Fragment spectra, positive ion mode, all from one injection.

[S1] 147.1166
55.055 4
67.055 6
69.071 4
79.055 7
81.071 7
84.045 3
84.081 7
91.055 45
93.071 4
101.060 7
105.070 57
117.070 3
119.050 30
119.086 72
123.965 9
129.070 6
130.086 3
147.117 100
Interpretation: Composition C11H15+; not identified further. It comes off at 11.0 min.
Peak assignments: 55.055 C4H7+ loss of C7H8 | 67.055 C5H7+ loss of C6H8 | 69.071 C5H9+ loss of C6H6 | 79.055 C6H7+ loss of C5H8 | 81.071 C6H9+ loss of C5H6 | 91.055 C7H7+ loss of C4H8 | 93.071 C7H9+ loss of C4H6 | 105.070 C8H9+ loss of C3H6 | 117.070 C9H9+ loss of C2H6 | 119.086 C9H11+ loss of C2H4 | 147.117 C11H15+ precursor

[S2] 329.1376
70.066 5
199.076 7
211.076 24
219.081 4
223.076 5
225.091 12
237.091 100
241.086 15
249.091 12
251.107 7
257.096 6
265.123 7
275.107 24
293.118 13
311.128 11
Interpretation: Likely formula C19H20O5 ([M+H]+, ion C19H21O5+). It comes off at 11.0 min.
Peak assignments: 199.076 C13H11O2+ | 211.076 C14H11O2+ | 219.081 C16H11O+ | 223.076 C15H11O2+ | 225.091 C15H13O2+ | 237.091 C16H13O2+ loss of C3H8O3 | 241.086 C15H13O3+ loss of C4H8O2 | 249.091 C17H13O2+ loss of C2H8O3 | 251.107 C17H15O2+ loss of C2H6O3 | 257.096 C19H13O+ loss of H8O4 | 265.123 C18H17O2+ loss of CH2O2 + H2O | 275.107 C19H15O2+ loss of 3 H2O | 293.118 C19H17O3+ loss of 2 H2O | 311.128 C19H19O4+ loss of H2O
Ranked candidates for C19H20O5 [M+H]+: O=C1CCc2ccc(O)c(c2)-c2cc(ccc2O)CC(O)C(O)C1: 7% | Casuarinondiol, O=C1CCC(O)Cc2ccc(O)c(c2)-c2cc(ccc2O)CC1O: 6% | other: 87%

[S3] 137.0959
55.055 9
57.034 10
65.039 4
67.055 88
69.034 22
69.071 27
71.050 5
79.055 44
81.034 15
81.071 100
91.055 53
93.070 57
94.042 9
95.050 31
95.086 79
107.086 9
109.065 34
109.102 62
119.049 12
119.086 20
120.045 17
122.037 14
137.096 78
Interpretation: Composition C9H13O+; not identified further. It comes off at 11.0 min.
Peak assignments: 55.055 C4H7+ loss of C5H6O | 57.034 C3H5O+ loss of C6H8 | 65.039 C5H5+ loss of C4H8O | 67.055 C5H7+ loss of C4H6O | 69.034 C4H5O+ loss of C5H8 | 69.071 C5H9+ loss of C4H4O | 71.050 C4H7O+ loss of C5H6 | 79.055 C6H7+ loss of C3H6O | 81.034 C5H5O+ loss of C4H8 | 81.071 C6H9+ loss of C3H4O | 91.055 C7H7+ loss of C2H6O | 93.070 C7H9+ loss of C2H4O | 95.050 C6H7O+ loss of C3H6 | 95.086 C7H11+ loss of C2H2O | 107.086 C8H11+ loss of CH2O | 109.065 C7H9O+ loss of C2H4 | 109.102 C8H13+ loss of CO | 119.086 C9H11+ loss of H2O | 137.096 C9H13O+ precursor

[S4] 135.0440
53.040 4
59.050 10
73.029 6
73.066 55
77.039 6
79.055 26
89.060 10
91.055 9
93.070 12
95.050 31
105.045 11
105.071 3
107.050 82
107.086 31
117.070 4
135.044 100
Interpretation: Composition C8H7O2+; not identified further. It comes off at 11.1 min.
Peak assignments: 53.040 C4H5+ loss of C4H2O2 | 77.039 C6H5+ loss of C2H2O2 | 79.055 C6H7+ loss of C2O2 | 91.055 C7H7+ loss of CO2 | 107.050 C7H7O+ loss of CO | 135.044 C8H7O2+ precursor

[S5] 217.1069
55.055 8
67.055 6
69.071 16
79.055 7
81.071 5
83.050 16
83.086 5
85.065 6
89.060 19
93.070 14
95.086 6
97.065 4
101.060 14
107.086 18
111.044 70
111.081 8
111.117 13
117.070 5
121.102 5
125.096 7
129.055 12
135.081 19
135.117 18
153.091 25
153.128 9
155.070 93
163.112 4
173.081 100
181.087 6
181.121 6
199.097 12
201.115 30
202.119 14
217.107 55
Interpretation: Composition C10H17O5+; not identified further. It comes off at 11.0 min.
Peak assignments: 55.055 C4H7+ | 67.055 C5H7+ | 69.071 C5H9+ | 79.055 C6H7+ | 81.071 C6H9+ | 83.050 C5H7O+ | 83.086 C6H11+ | 85.065 C5H9O+ | 89.060 C4H9O2+ | 93.070 C7H9+ | 95.086 C7H11+ | 97.065 C6H9O+ | 101.060 C5H9O2+ | 107.086 C8H11+ | 111.044 C6H7O2+ | 111.081 C7H11O+ | 111.117 C8H15+ | 117.070 C9H9+ | 121.102 C9H13+ loss of CH4O5 | 125.096 C8H13O+ loss of C2H4O4 | 129.055 C6H9O3+ loss of C4H8O2 | 135.081 C9H11O+ loss of CH6O4 | 153.091 C9H13O2+ loss of CH2O2 + H2O | 155.070 C8H11O3+ loss of C2H6O2 | 173.081 C8H13O4+ loss of C2H4O | 181.087 C10H13O3+ loss of 2 H2O | 199.097 C10H15O4+ loss of H2O | 217.107 C10H17O5+ precursor
Ranked candidates: Lactone G (AA-DEG), O=C1CCCCC(=O)OCCOCCO1 as [M+H]+: 30% | bis(2-hydroxyethyl) hexanedioate, O=C(CCCCC(=O)OCCO)OCCO as [M+H-H2O]+: 10% | 6-[2-(2-hydroxyethoxy)ethoxy]-6-oxohexanoic acid, O=C(O)CCCCC(=O)OCCOCCO as [M+H-H2O]+: 9% | other: 51%

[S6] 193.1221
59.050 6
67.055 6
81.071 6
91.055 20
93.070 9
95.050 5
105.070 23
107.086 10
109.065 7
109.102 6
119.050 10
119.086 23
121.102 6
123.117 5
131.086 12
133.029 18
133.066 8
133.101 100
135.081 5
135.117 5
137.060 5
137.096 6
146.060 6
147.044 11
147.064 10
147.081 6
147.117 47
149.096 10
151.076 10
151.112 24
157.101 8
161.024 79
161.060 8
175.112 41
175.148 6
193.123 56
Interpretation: Composition C12H17O2+; not identified further. It comes off at 11.0 min.
Peak assignments: 59.050 C3H7O+ | 67.055 C5H7+ | 81.071 C6H9+ | 91.055 C7H7+ | 93.070 C7H9+ | 95.050 C6H7O+ loss of C6H10O | 105.070 C8H9+ loss of C4H8O2 | 107.086 C8H11+ loss of C4H6O2 | 109.065 C7H9O+ loss of C5H8O | 109.102 C8H13+ loss of C4H4O2 | 119.050 C8H7O+ loss of C4H10O | 119.086 C9H11+ loss of C3H6O2 | 121.102 C9H13+ loss of C3H4O2 | 123.117 C9H15+ loss of C3H2O2 | 131.086 C10H11+ loss of C2H6O2 | 133.066 C9H9O+ loss of C3H8O | 133.101 C10H13+ loss of C2H4O2 | 135.081 C9H11O+ loss of C3H6O | 135.117 C10H15+ loss of C2H2O2 | 137.060 C8H9O2+ loss of C4H8 | 137.096 C9H13O+ loss of C3H4O | 147.081 C10H11O+ loss of C2H6O | 147.117 C11H15+ loss of CH2O2 | 149.096 C10H13O+ loss of C2H4O | 151.076 C9H11O2+ loss of C3H6 | 151.112 C10H15O+ loss of C2H2O | 157.101 C12H13+ loss of 2 H2O | 175.112 C12H15O+ loss of H2O | 193.123 C12H17O2+ precursor

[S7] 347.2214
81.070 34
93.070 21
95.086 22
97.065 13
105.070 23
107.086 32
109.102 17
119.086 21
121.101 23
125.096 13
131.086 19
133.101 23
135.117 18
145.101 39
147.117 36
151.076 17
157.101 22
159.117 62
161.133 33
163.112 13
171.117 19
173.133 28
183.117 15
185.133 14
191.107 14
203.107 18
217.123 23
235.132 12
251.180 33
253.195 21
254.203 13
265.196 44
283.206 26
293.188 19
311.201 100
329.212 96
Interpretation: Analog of Digitoxigenin (CC12CCC(O)CC1CCC1C2CCC2(C)C(C3=CC(=O)OC3)CCC12O); mass difference -28.0313, -C2H4. Formula C21H30O4, [M+H]+. The formula is firmer than the structure. It comes off at 11.0 min.
Peak assignments: 81.070 C6H9+ | 93.070 C7H9+ | 95.086 C7H11+ | 105.070 C8H9+ | 107.086 C8H11+ | 109.102 C8H13+ | 119.086 C9H11+ | 121.101 C9H13+ | 131.086 C10H11+ | 133.101 C10H13+ | 135.117 C10H15+ | 145.101 C11H13+ | 147.117 C11H15+ | 157.101 C12H13+ | 159.117 C12H15+ | 161.133 C12H17+ | 171.117 C13H15+ | 173.133 C13H17+ | 183.117 C14H15+ | 185.133 C14H17+ | 203.107 C13H15O2+ | 217.123 C14H17O2+ | 251.180 C19H23+ loss of C2H8O4 | 265.196 C20H25+ loss of CH6O4 | 311.201 C21H27O2+ loss of 2 H2O | 329.212 C21H29O3+ loss of H2O

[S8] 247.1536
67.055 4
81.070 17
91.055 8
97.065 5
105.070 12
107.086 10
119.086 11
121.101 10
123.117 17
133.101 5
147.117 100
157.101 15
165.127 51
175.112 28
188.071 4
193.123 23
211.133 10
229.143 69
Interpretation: Likely formula C12H22O5 ([M+H]+, ion C12H23O5+). It comes off at 11.0 min.
Peak assignments: 67.055 C5H7+ | 81.070 C6H9+ | 91.055 C7H7+ | 97.065 C6H9O+ | 105.070 C8H9+ | 107.086 C8H11+ | 119.086 C9H11+ | 121.101 C9H13+ | 123.117 C9H15+ | 133.101 C10H13+ | 147.117 C11H15+ | 157.101 C12H13+ loss of H10O5 | 165.127 C11H17O+ loss of CH6O4 | 175.112 C12H15O+ loss of H8O4 | 193.123 C12H17O2+ loss of 3 H2O | 211.133 C12H19O3+ loss of 2 H2O | 229.143 C12H21O4+ loss of H2O
Ranked candidates for C12H22O5 [M+H]+: 3-hydroxydodecanedioic acid, O=C(O)CCCCCCCCC(O)CC(=O)O: 43% | 6-hydroxydodecanedioic acid, O=C(O)CCCCCC(O)CCCCC(=O)O: 8% | 5-hydroxydodecanedioic acid, O=C(O)CCCCCCC(O)CCCC(=O)O: 5% | other: 44%

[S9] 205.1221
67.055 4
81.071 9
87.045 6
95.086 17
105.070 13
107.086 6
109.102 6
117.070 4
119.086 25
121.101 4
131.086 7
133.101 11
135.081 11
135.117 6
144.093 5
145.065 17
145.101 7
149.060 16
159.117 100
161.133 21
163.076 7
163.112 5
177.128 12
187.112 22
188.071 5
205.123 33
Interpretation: Composition C13H17O2+; not identified further. It comes off at 11.0 min.
Peak assignments: 67.055 C5H7+ | 81.071 C6H9+ | 87.045 C4H7O2+ | 95.086 C7H11+ | 105.070 C8H9+ | 107.086 C8H11+ loss of C5H6O2 | 109.102 C8H13+ loss of C5H4O2 | 117.070 C9H9+ loss of C4H8O2 | 119.086 C9H11+ loss of C4H6O2 | 121.101 C9H13+ loss of C4H4O2 | 131.086 C10H11+ loss of C3H6O2 | 133.101 C10H13+ loss of C3H4O2 | 135.081 C9H11O+ loss of C4H6O | 135.117 C10H15+ loss of C3H2O2 | 145.065 C10H9O+ loss of C3H8O | 145.101 C11H13+ loss of C2H4O2 | 149.060 C9H9O2+ loss of C4H8 | 159.117 C12H15+ loss of CH2O2 | 161.133 C12H17+ loss of CO2 | 163.076 C10H11O2+ loss of C3H6 | 163.112 C11H15O+ loss of C2H2O | 177.128 C12H17O+ loss of CO | 187.112 C13H15O+ loss of H2O | 205.123 C13H17O2+ precursor

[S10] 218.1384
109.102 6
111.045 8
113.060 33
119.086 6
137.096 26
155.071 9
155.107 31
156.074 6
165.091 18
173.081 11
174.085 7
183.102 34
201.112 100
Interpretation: Likely formula C10H16O4 ([M+NH4]+, ion C10H20NO4+). It comes off at 11.0 min.
Peak assignments: 109.102 C8H13+ | 111.045 C6H7O2+ | 113.060 C6H9O2+ | 119.086 C9H11+ loss of CH9NO4 | 137.096 C9H13O+ loss of CH7NO3 | 155.071 C8H11O3+ loss of C2H9NO | 155.107 C9H15O2+ loss of CH5NO2 | 165.091 C10H13O2+ loss of 2 H2O + NH3 | 173.081 C8H13O4+ loss of C2H7N | 183.102 C10H15O3+ loss of H2O + NH3 | 201.112 C10H17O4+ loss of NH3

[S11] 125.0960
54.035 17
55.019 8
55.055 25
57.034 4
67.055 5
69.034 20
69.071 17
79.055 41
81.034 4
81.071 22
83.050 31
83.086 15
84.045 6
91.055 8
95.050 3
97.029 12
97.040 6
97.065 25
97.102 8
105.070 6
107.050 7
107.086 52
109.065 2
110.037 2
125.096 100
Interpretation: Composition C8H13O+; not identified further. It comes off at 11.0 min.
Peak assignments: 55.019 C3H3O+ loss of C5H10 | 55.055 C4H7+ loss of C4H6O | 57.034 C3H5O+ loss of C5H8 | 67.055 C5H7+ loss of C3H6O | 69.034 C4H5O+ loss of C4H8 | 69.071 C5H9+ loss of C3H4O | 79.055 C6H7+ loss of C2H6O | 81.034 C5H5O+ loss of C3H8 | 81.071 C6H9+ loss of C2H4O | 83.050 C5H7O+ loss of C3H6 | 83.086 C6H11+ loss of C2H2O | 91.055 C7H7+ loss of CH6O | 95.050 C6H7O+ loss of C2H6 | 97.065 C6H9O+ loss of C2H4 | 97.102 C7H13+ loss of CO | 107.086 C8H11+ loss of H2O | 109.065 C7H9O+ loss of CH4 | 125.096 C8H13O+ precursor

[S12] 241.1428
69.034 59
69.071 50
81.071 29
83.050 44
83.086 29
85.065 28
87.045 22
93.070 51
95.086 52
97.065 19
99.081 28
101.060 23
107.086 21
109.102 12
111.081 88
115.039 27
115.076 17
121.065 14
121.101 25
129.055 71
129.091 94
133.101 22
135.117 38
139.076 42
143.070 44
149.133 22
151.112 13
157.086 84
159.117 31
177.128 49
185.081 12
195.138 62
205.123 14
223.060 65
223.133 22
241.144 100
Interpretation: Likely formula C13H20O4 ([M+H]+, ion C13H21O4+). It comes off at 11.0 min.
Peak assignments: 69.034 C4H5O+ | 69.071 C5H9+ | 81.071 C6H9+ | 83.050 C5H7O+ | 83.086 C6H11+ | 85.065 C5H9O+ | 87.045 C4H7O2+ | 93.070 C7H9+ | 95.086 C7H11+ | 97.065 C6H9O+ | 99.081 C6H11O+ | 101.060 C5H9O2+ | 107.086 C8H11+ | 109.102 C8H13+ | 111.081 C7H11O+ | 115.039 C5H7O3+ | 115.076 C6H11O2+ | 121.065 C8H9O+ | 121.101 C9H13+ | 129.055 C6H9O3+ | 129.091 C7H13O2+ | 133.101 C10H13+ | 135.117 C10H15+ | 139.076 C8H11O2+ | 143.070 C7H11O3+ loss of C6H10O | 149.133 C11H17+ loss of C2H4O4 | 151.112 C10H15O+ loss of C3H6O3 | 157.086 C8H13O3+ loss of C5H8O | 159.117 C12H15+ loss of CH6O4 | 177.128 C12H17O+ loss of CH2O2 + H2O | 185.081 C9H13O4+ loss of C4H8 | 195.138 C12H19O2+ loss of CH2O2 | 205.123 C13H17O2+ loss of 2 H2O | 223.133 C13H19O3+ loss of H2O | 241.144 C13H21O4+ precursor

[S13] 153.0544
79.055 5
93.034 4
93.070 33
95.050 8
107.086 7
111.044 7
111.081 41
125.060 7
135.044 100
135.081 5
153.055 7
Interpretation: Composition C8H9O3+; not identified further. It comes off at 11.0 min.
Peak assignments: 79.055 C6H7+ loss of C2H2O3 | 93.034 C6H5O+ loss of C2H4O2 | 95.050 C6H7O+ loss of C2H2O2 | 111.044 C6H7O2+ loss of C2H2O | 125.060 C7H9O2+ loss of CO | 135.044 C8H7O2+ loss of H2O | 153.055 C8H9O3+ precursor

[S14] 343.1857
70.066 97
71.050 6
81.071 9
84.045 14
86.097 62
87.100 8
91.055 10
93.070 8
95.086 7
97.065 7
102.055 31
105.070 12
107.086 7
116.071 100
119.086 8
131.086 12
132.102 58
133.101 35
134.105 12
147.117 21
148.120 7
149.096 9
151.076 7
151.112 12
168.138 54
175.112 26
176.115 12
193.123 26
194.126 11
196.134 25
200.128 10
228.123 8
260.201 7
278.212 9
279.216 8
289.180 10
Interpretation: Likely formula C16H26N2O6 ([M+H]+, ion C16H27N2O6+). Class: Carboxylic acids and derivatives. It comes off at 11.0 min.
Peak assignments: 70.066 C4H8N+ | 71.050 C4H7O+ | 81.071 C6H9+ | 84.045 C4H6NO+ | 86.097 C5H12N+ | 91.055 C7H7+ | 93.070 C7H9+ | 95.086 C7H11+ | 97.065 C6H9O+ | 102.055 C4H8NO2+ | 105.070 C8H9+ | 107.086 C8H11+ | 116.071 C5H10NO2+ | 119.086 C9H11+ | 131.086 C10H11+ | 132.102 C6H14NO2+ | 133.101 C10H13+ | 147.117 C11H15+ | 149.096 C10H13O+ | 151.076 C9H11O2+ | 151.112 C10H15O+ | 168.138 C10H18NO+ | 175.112 C12H15O+ | 193.123 C12H17O2+ | 196.134 C11H18NO2+ | 200.128 C10H18NO3+ | 228.123 C11H18NO4+

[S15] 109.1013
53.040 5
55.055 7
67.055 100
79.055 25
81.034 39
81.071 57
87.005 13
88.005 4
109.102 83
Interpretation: Composition C8H13+; not identified further. It comes off at 11.1 min.
Peak assignments: 53.040 C4H5+ loss of C4H8 | 55.055 C4H7+ loss of C4H6 | 67.055 C5H7+ loss of C3H6 | 79.055 C6H7+ loss of C2H6 | 81.071 C6H9+ loss of C2H4 | 109.102 C8H13+ precursor

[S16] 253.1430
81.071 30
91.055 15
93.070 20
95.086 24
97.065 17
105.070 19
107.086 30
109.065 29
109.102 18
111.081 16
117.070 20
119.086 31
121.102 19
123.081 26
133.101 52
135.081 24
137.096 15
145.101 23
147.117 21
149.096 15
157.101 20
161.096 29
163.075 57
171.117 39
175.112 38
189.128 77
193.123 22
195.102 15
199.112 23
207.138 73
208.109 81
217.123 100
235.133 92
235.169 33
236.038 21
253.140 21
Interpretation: Composition C14H21O4+; not identified further. It comes off at 11.1 min.
Peak assignments: 81.071 C6H9+ | 91.055 C7H7+ | 93.070 C7H9+ | 95.086 C7H11+ | 97.065 C6H9O+ | 105.070 C8H9+ | 107.086 C8H11+ | 109.065 C7H9O+ | 109.102 C8H13+ | 111.081 C7H11O+ | 117.070 C9H9+ | 119.086 C9H11+ | 121.102 C9H13+ | 123.081 C8H11O+ | 133.101 C10H13+ | 135.081 C9H11O+ | 137.096 C9H13O+ | 145.101 C11H13+ | 147.117 C11H15+ | 149.096 C10H13O+ | 157.101 C12H13+ loss of C2H8O4 | 161.096 C11H13O+ loss of C3H8O3 | 163.075 C10H11O2+ loss of C4H10O2 | 171.117 C13H15+ loss of CH6O4 | 175.112 C12H15O+ loss of C2H6O3 | 189.128 C13H17O+ loss of CH2O2 + H2O | 193.123 C12H17O2+ loss of C2H4O2 | 195.102 C11H15O3+ loss of C3H6O | 199.112 C14H15O+ loss of 3 H2O | 207.138 C13H19O2+ loss of CH2O2 | 217.123 C14H17O2+ loss of 2 H2O | 235.133 C14H19O3+ loss of H2O

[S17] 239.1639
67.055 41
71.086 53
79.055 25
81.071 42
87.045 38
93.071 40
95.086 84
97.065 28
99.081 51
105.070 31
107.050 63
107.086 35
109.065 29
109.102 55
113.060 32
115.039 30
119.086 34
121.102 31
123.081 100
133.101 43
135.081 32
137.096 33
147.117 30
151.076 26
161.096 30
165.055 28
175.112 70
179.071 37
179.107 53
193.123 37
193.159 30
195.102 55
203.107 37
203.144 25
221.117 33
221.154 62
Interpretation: Composition C14H23O3+; not identified further. It comes off at 11.1 min.
Peak assignments: 67.055 C5H7+ | 71.086 C5H11+ | 79.055 C6H7+ | 81.071 C6H9+ | 87.045 C4H7O2+ | 93.071 C7H9+ | 95.086 C7H11+ | 97.065 C6H9O+ | 99.081 C6H11O+ | 105.070 C8H9+ | 107.050 C7H7O+ | 107.086 C8H11+ | 109.065 C7H9O+ | 109.102 C8H13+ | 113.060 C6H9O2+ | 115.039 C5H7O3+ | 119.086 C9H11+ | 121.102 C9H13+ | 123.081 C8H11O+ | 133.101 C10H13+ | 135.081 C9H11O+ | 137.096 C9H13O+ | 147.117 C11H15+ loss of C3H8O3 | 151.076 C9H11O2+ loss of C5H12O | 161.096 C11H13O+ loss of C3H10O2 | 175.112 C12H15O+ loss of C2H8O2 | 179.107 C11H15O2+ loss of C3H8O | 193.123 C12H17O2+ loss of C2H6O | 193.159 C13H21O+ loss of CH2O2 | 195.102 C11H15O3+ loss of C3H8 | 203.144 C14H19O+ loss of 2 H2O | 221.154 C14H21O2+ loss of H2O

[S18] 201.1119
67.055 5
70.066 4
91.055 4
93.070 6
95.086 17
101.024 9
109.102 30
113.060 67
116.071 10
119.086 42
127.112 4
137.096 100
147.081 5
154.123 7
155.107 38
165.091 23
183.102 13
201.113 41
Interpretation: Composition C10H17O4+; not identified further. It comes off at 11.0 min.
Peak assignments: 67.055 C5H7+ | 91.055 C7H7+ | 93.070 C7H9+ | 95.086 C7H11+ | 101.024 C4H5O3+ | 109.102 C8H13+ loss of C2H4O4 | 113.060 C6H9O2+ loss of C4H8O2 | 119.086 C9H11+ loss of CH6O4 | 127.112 C8H15O+ loss of C2H2O3 | 137.096 C9H13O+ loss of CH2O2 + H2O | 147.081 C10H11O+ loss of 3 H2O | 155.107 C9H15O2+ loss of CH2O2 | 165.091 C10H13O2+ loss of 2 H2O | 183.102 C10H15O3+ loss of H2O | 201.113 C10H17O4+ precursor

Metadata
Sample origin: Mus musculus
Mass spectrometer: Q-Exactive
Study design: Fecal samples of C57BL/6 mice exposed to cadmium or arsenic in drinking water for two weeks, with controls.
Sample: method: nanoLC Q-Exactive positive DDA; material: feces; time: 2 weeks exposure; strain: C57BL/6; medium: drinking water
Dataset: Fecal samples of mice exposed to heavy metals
